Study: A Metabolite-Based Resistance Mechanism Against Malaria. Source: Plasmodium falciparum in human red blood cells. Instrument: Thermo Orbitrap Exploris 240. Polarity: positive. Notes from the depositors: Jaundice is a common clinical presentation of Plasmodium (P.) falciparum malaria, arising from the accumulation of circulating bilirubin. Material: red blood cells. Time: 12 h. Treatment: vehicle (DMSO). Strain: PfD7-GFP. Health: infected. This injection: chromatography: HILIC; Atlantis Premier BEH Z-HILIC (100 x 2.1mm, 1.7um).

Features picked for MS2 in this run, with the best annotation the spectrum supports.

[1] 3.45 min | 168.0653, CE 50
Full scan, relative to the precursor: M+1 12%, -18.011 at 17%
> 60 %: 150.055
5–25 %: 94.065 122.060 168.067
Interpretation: C8H10NO3+; most likely C8H9NO3 as [M+H]+. No structure assigned.
Peaks:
- 168.067 C8H10NO3+ precursor
- 150.055 C8H8NO2+
- 122.060 C7H8NO+
- 94.065 C6H8N+
Structure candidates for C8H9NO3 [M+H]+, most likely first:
- Pyridoxal, Cc1ncc(CO)c(C=O)c1O, p=15%
- other, p=85%

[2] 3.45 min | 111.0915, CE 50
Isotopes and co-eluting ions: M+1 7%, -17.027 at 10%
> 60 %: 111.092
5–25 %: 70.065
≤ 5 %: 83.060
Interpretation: The ion is C6H11N2+.
Peaks:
- 111.092 C6H11N2+ precursor
- 83.060 C4H7N2+
- 70.065 C4H8N+

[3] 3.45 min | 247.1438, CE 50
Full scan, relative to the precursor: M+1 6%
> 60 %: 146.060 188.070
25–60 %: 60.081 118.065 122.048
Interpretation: The ion is C14H19N2O2+.
Peaks:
- 188.070 C11H10NO2+
- 146.060 C9H8NO+
- 122.048 C6H6N2O+•
- 118.065 C8H8N+
- 60.081 C3H10N+

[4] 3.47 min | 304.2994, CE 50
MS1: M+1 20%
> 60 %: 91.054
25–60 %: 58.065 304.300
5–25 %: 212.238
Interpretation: [M]+ of C21H38N: Benzododecinium, CCCCCCCCCCCC[N+](C)(C)Cc1ccccc1, or an isomer much like it.
Peaks:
- 304.300 C21H38N+ precursor
- 212.238 C14H30N+
- 91.054 C7H7+
- 58.065 C3H8N+
Structure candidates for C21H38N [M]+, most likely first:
- Benzododecinium, CCCCCCCCCCCC[N+](C)(C)Cc1ccccc1, p=97%
- other, p=3%

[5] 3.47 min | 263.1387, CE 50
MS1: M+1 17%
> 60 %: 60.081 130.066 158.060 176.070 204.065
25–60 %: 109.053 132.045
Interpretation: The ion is C14H19N2O3+.
Peaks:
- 204.065 C11H10NO3+
- 176.070 C10H10NO2+
- 158.060 C10H8NO+
- 132.045 C8H6NO+
- 130.066 C9H8N+
- 109.053 C6H7NO+•
- 60.081 C3H10N+
Structure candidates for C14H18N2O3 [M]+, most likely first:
- C[N+](C)(C)C(Cc1c[nH]c2ccc(O)cc12)C(=O)[O-], p=30%
- other, p=70%

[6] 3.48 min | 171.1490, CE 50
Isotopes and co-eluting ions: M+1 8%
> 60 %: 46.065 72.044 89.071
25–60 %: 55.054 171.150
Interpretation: Best structure, with high confidence: 3-Cyclohexyl-1,1-dimethylurea, CN(C)C(=O)NC1CCCCC1 (C9H18N2O, [M+H]+). Class: Organic carbonic acids and derivatives.
Peaks:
- 171.150 C9H19N2O+ precursor
- 89.071 C3H9N2O+
- 72.044 C3H6NO+
- 55.054 C4H7+
- 46.065 C2H8N+
Structure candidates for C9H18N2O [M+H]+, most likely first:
- 3-Cyclohexyl-1,1-dimethylurea, CN(C)C(=O)NC1CCCCC1, p=92%
- other, p=8%

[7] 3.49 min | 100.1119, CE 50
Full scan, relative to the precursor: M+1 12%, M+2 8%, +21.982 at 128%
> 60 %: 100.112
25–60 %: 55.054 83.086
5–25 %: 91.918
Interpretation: The ion is C6H14N+.
Peaks:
- 100.112 C6H14N+ precursor
- 83.086 C6H11+
- 55.054 C4H7+

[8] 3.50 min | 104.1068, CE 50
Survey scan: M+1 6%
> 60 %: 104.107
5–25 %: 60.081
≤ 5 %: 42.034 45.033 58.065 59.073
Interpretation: The ion is C5H14NO+.
Peaks:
- 104.107 C5H14NO+ precursor
- 60.081 C3H10N+
- 58.065 C3H8N+
- 45.033 C2H5O+
- 42.034 C2H4N+

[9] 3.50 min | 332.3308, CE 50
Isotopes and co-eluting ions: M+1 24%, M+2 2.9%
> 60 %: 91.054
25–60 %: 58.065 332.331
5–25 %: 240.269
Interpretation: [M]+ of C23H42N: Benzyl-dimethyl-tetradecylammonium, CCCCCCCCCCCCCC[N+](C)(C)Cc1ccccc1, or an isomer much like it.
Peaks:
- 332.331 C23H42N+ precursor
- 240.269 C16H34N+
- 91.054 C7H7+
- 58.065 C3H8N+
Structure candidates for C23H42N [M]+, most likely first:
- Benzyl-dimethyl-tetradecylammonium, CCCCCCCCCCCCCC[N+](C)(C)Cc1ccccc1, p=97%
- other, p=3%

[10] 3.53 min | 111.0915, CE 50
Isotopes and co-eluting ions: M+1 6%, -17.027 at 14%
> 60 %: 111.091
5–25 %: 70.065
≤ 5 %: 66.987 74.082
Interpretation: The ion is C6H11N2+.
Peaks:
- 111.091 C6H11N2+ precursor
- 70.065 C4H8N+

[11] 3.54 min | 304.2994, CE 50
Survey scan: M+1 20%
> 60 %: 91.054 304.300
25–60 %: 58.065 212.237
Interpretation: [M]+ of C21H38N: Benzododecinium, CCCCCCCCCCCC[N+](C)(C)Cc1ccccc1, or an isomer much like it.
Peaks:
- 304.300 C21H38N+ precursor
- 212.237 C14H30N+
- 91.054 C7H7+
- 58.065 C3H8N+
Structure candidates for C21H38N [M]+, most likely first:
- Benzododecinium, CCCCCCCCCCCC[N+](C)(C)Cc1ccccc1, p=97%
- other, p=3%

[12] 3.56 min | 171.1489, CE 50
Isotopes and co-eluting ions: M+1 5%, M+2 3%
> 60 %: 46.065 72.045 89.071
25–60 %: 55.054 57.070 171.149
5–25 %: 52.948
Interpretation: Best structure, with high confidence: 3-Cyclohexyl-1,1-dimethylurea, CN(C)C(=O)NC1CCCCC1 (C9H18N2O, [M+H]+). Class: Organic carbonic acids and derivatives.
Peaks:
- 171.149 C9H19N2O+ precursor
- 89.071 C3H9N2O+
- 72.045 C3H6NO+
- 57.070 C4H9+
- 55.054 C4H7+
- 46.065 C2H8N+
Structure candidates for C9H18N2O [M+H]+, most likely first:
- 3-Cyclohexyl-1,1-dimethylurea, CN(C)C(=O)NC1CCCCC1, p=90%
- other, p=10%

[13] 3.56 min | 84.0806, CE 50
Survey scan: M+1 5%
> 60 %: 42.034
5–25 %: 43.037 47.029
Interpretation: The ion is C5H10N+. Possibly formed in the source.
Peaks:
- 42.034 C2H4N+

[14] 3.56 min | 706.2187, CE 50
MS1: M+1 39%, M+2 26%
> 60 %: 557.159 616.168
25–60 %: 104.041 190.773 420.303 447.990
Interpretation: Ion C33H40BrF3N5O4+; neutral C33H39BrF3N5O4, RDBE 15; structure open.
Peaks:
- 447.990 C19H10BrF3N3O2+

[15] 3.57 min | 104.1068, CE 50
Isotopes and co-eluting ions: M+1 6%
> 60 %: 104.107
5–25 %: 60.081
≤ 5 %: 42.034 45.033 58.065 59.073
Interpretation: Best structure, with high confidence: Choline, C[N+](C)(C)CCO (C5H14NO, [M]+).
Peaks:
- 104.107 C5H14NO+ precursor
- 60.081 C3H10N+ protonated trimethylamine
- 58.065 C3H8N+ dimethyliminium
- 45.033 C2H5O+
- 42.034 C2H4N+
Structure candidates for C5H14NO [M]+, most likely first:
- Choline, C[N+](C)(C)CCO, p=95%
- other, p=5%

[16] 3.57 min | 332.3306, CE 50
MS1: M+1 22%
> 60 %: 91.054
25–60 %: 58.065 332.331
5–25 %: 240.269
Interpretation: The ion is C23H42N+.
Peaks:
- 332.331 C23H42N+ precursor
- 240.269 C16H34N+
- 91.054 C7H7+
- 58.065 C3H8N+

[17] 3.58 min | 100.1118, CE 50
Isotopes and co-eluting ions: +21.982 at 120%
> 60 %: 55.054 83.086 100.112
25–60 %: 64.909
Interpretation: The ion is C6H14N+.
Peaks:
- 100.112 C6H14N+ precursor
- 83.086 C6H11+
- 55.054 C4H7+

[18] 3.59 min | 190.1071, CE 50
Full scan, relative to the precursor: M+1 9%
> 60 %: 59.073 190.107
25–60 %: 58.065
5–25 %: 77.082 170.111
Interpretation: The ion is C8H16NO4+.
Peaks:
- 190.107 C8H16NO4+ precursor
- 58.065 C3H8N+

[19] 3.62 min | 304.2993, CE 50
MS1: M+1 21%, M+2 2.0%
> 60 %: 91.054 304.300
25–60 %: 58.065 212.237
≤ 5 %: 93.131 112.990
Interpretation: The ion is C21H38N+.
Peaks:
- 304.300 C21H38N+ precursor
- 212.237 C14H30N+
- 91.054 C7H7+
- 58.065 C3H8N+

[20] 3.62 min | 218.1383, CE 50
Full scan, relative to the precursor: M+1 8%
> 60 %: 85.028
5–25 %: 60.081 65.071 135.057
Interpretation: The ion is C10H20NO4+.
Peaks:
- 85.028 C4H5O2+
- 60.081 C3H10N+

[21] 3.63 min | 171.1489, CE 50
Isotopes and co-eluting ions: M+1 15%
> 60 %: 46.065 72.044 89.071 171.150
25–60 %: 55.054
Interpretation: Best structure, with high confidence: 3-Cyclohexyl-1,1-dimethylurea, CN(C)C(=O)NC1CCCCC1 (C9H18N2O, [M+H]+).
Peaks:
- 171.150 C9H19N2O+ precursor
- 89.071 C3H9N2O+
- 72.044 C3H6NO+
- 55.054 C4H7+
- 46.065 C2H8N+
Structure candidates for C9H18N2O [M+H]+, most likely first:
- 3-Cyclohexyl-1,1-dimethylurea, CN(C)C(=O)NC1CCCCC1, p=92%
- other, p=8%

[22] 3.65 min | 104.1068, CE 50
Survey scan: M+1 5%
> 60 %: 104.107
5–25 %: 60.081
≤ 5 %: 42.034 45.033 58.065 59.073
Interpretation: Best structure, with high confidence: Choline, C[N+](C)(C)CCO (C5H14NO, [M]+). Class: Organonitrogen compounds.
Peaks:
- 104.107 C5H14NO+ precursor
- 60.081 C3H10N+ protonated trimethylamine
- 58.065 C3H8N+ dimethyliminium
- 45.033 C2H5O+
- 42.034 C2H4N+
Structure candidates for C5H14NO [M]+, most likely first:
- Choline, C[N+](C)(C)CCO, p=94%
- other, p=6%

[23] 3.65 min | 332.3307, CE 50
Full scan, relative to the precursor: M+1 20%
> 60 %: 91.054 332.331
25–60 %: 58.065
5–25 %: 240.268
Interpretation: [M]+ of C23H42N: Benzyl-dimethyl-tetradecylammonium, CCCCCCCCCCCCCC[N+](C)(C)Cc1ccccc1, or an isomer much like it.
Peaks:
- 332.331 C23H42N+ precursor
- 240.268 C16H34N+
- 91.054 C7H7+
- 58.065 C3H8N+
Structure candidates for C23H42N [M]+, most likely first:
- Benzyl-dimethyl-tetradecylammonium, CCCCCCCCCCCCCC[N+](C)(C)Cc1ccccc1, p=97%
- other, p=3%

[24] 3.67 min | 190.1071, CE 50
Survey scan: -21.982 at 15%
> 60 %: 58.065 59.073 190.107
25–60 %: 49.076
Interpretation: The ion is C8H16NO4+.
Peaks:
- 190.107 C8H16NO4+ precursor
- 58.065 C3H8N+

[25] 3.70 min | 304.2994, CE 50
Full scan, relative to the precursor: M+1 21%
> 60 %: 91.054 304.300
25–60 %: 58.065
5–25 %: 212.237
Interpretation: [M]+ of C21H38N: Benzododecinium, CCCCCCCCCCCC[N+](C)(C)Cc1ccccc1, or an isomer much like it. Class: Benzene and substituted derivatives.
Peaks:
- 304.300 C21H38N+ precursor
- 212.237 C14H30N+
- 91.054 C7H7+
- 58.065 C3H8N+
Structure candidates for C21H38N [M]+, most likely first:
- Benzododecinium, CCCCCCCCCCCC[N+](C)(C)Cc1ccccc1, p=97%
- other, p=3%

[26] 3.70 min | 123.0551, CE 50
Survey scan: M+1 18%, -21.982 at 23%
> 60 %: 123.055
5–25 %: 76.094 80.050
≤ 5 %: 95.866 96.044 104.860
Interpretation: C6H7N2O+; most likely C6H6N2O as [M+H]+. No structure assigned.
Peaks:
- 123.055 C6H7N2O+ precursor
- 96.044 C5H6NO+
- 80.050 C5H6N+
Structure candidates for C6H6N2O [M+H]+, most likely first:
- Nicotinamide, NC(=O)c1cccnc1, p=30%
- Isonicotinamide, NC(=O)c1ccncc1, p=30%
- other, p=40%

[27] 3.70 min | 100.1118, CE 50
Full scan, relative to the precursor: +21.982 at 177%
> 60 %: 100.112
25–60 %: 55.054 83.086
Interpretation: The ion is C6H14N+.
Peaks:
- 100.112 C6H14N+ precursor
- 83.086 C6H11+
- 55.054 C4H7+

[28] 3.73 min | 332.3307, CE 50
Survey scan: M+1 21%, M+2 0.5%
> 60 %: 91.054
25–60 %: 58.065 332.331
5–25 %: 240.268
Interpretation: [M]+ of C23H42N: Benzyl-dimethyl-tetradecylammonium, CCCCCCCCCCCCCC[N+](C)(C)Cc1ccccc1, or an isomer much like it.
Peaks:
- 332.331 C23H42N+ precursor
- 240.268 C16H34N+
- 91.054 C7H7+
- 58.065 C3H8N+
Structure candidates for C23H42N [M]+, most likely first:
- Benzyl-dimethyl-tetradecylammonium, CCCCCCCCCCCCCC[N+](C)(C)Cc1ccccc1, p=96%
- other, p=4%

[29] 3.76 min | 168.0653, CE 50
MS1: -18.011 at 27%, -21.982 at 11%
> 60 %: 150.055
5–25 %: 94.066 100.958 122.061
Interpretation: C8H10NO3+; most likely C8H9NO3 as [M+H]+. No structure assigned.
Peaks:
- 150.055 C8H8NO2+
- 122.061 C7H8NO+
- 94.066 C6H8N+
Structure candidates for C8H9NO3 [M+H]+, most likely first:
- Pyridoxal, Cc1ncc(CO)c(C=O)c1O, p=15%
- other, p=85%

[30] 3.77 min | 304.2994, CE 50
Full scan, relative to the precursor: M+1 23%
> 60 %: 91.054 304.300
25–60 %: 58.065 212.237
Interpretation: The ion is C21H38N+.
Peaks:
- 304.300 C21H38N+ precursor
- 212.237 C14H30N+
- 91.054 C7H7+
- 58.065 C3H8N+

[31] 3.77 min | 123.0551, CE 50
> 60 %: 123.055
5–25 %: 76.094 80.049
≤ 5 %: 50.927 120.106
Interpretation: C6H7N2O+; most likely C6H6N2O as [M+H]+. No structure assigned.
Peaks:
- 123.055 C6H7N2O+ precursor
- 80.049 C5H6N+
Structure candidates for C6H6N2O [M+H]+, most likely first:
- Nicotinamide, NC(=O)c1cccnc1, p=43%
- Isonicotinamide, NC(=O)c1ccncc1, p=10%
- 4H-pyrrolo[1,2-e][1,2,5]oxadiazine, C1=NOc2cccn2C1, p=8%
- other, p=39%

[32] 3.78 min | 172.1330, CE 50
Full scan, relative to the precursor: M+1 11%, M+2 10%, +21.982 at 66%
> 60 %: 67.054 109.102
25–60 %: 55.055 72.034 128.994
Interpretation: The ion is C9H18NO2+.
Peaks:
- 109.102 C8H13+
- 67.054 C5H7+
- 55.055 C4H7+

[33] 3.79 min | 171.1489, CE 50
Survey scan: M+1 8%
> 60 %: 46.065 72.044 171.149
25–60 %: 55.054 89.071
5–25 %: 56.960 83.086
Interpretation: Best structure, with high confidence: 3-Cyclohexyl-1,1-dimethylurea, CN(C)C(=O)NC1CCCCC1 (C9H18N2O, [M+H]+).
Peaks:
- 171.149 C9H19N2O+ precursor
- 89.071 C3H9N2O+
- 83.086 C6H11+
- 72.044 C3H6NO+
- 55.054 C4H7+
- 46.065 C2H8N+
Structure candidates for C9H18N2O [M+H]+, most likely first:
- 3-Cyclohexyl-1,1-dimethylurea, CN(C)C(=O)NC1CCCCC1, p=92%
- other, p=8%

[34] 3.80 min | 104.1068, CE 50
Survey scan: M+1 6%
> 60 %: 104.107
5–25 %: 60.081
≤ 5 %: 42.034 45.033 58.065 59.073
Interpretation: Best structure, with high confidence: Choline, C[N+](C)(C)CCO (C5H14NO, [M]+).
Peaks:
- 104.107 C5H14NO+ precursor
- 60.081 C3H10N+ protonated trimethylamine
- 58.065 C3H8N+ dimethyliminium
- 45.033 C2H5O+
- 42.034 C2H4N+
Structure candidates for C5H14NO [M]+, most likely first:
- Choline, C[N+](C)(C)CCO, p=95%
- other, p=5%

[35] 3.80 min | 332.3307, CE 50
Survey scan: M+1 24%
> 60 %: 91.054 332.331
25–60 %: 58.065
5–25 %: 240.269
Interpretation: [M]+ of C23H42N: Benzyl-dimethyl-tetradecylammonium, CCCCCCCCCCCCCC[N+](C)(C)Cc1ccccc1, or an isomer much like it. Class: Benzene and substituted derivatives.
Peaks:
- 332.331 C23H42N+ precursor
- 240.269 C16H34N+
- 91.054 C7H7+
- 58.065 C3H8N+
Structure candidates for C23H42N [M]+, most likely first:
- Benzyl-dimethyl-tetradecylammonium, CCCCCCCCCCCCCC[N+](C)(C)Cc1ccccc1, p=97%
- other, p=3%

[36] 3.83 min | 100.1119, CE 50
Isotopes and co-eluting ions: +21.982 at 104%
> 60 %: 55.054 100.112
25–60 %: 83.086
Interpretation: The ion is C6H14N+.
Peaks:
- 100.112 C6H14N+ precursor
- 83.086 C6H11+
- 55.054 C4H7+

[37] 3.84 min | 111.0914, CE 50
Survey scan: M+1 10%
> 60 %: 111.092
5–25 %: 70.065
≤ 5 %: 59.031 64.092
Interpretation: The ion is C6H11N2+.
Peaks:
- 111.092 C6H11N2+ precursor
- 70.065 C4H8N+

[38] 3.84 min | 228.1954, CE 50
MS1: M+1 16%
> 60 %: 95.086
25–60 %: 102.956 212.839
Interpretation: The ion is C13H26NO2+.
Peaks:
- 95.086 C7H11+
Structure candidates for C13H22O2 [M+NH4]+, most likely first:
- Neryl propionate, CCC(=O)OCC=C(C)CCC=C(C)C, p=12%
- other, p=88%
